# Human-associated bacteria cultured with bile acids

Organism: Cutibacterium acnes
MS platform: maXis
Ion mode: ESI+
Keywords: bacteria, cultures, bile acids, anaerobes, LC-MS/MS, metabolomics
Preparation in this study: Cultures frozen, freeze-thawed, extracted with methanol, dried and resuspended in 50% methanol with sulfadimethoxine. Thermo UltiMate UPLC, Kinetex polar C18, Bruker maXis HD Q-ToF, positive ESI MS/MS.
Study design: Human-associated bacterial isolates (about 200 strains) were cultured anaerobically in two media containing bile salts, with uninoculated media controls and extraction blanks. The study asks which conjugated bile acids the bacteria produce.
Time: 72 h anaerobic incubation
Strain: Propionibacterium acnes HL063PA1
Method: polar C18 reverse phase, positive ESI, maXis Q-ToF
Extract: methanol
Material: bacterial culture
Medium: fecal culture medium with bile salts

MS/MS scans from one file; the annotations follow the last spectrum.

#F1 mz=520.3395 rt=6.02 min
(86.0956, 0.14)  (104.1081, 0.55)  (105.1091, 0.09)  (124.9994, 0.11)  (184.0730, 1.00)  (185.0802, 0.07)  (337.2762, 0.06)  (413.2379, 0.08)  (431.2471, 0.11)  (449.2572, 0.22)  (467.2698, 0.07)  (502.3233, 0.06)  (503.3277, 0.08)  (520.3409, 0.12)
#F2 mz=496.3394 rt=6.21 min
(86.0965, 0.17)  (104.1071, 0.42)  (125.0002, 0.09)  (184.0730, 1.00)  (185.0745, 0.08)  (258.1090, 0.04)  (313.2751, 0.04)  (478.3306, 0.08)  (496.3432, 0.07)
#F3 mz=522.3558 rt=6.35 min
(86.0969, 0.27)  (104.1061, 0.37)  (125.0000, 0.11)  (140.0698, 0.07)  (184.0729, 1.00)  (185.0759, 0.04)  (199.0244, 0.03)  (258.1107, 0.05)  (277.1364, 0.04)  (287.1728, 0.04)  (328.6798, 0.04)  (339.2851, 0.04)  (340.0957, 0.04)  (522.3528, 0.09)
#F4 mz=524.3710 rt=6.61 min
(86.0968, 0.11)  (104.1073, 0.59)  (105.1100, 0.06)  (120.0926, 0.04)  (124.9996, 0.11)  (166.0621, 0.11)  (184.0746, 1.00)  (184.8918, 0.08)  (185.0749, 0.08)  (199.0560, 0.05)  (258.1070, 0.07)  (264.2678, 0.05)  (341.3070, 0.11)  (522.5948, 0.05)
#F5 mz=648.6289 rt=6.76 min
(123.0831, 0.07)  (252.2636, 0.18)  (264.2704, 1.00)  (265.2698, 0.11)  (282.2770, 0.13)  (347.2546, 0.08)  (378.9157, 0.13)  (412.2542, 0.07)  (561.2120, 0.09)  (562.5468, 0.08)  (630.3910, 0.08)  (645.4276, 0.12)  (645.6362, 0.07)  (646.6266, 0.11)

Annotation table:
F1 (520.3395): Fragments: 185.0802 C9H13O4+, 184.0730 C5H15NO4P+, 124.9994 C2H6O4P+, 86.0956 C5H12N+. Level 3: LPC 18:2 | C26H50NO7P | [M+H]+.
F2 (496.3394): Peaks explained: 478.3306 C24H49NO6P+, 313.2751 C19H37O3+, 184.0730 C5H15NO4P+, 125.0002 C2H6O4P+, 104.1071 C5H14NO+, 86.0965 C5H12N+. lysophosphatidylcholine; LPC 16:0; C24H50NO7P; [M+H]+.
F3 (522.3558): lysophosphatidylcholine; LPC 18:1; C26H52NO7P; [M+H]+.
F4 (524.3710): Fragments are those of a lysophosphatidylcholine. Mass fits LPC 18:0, C26H54NO7P, as [M+H]+.
F5 (648.6289): [M+H]+ of Cer 18:1;O2/24:1, C42H81NO3 (rule-based lipid annotation).
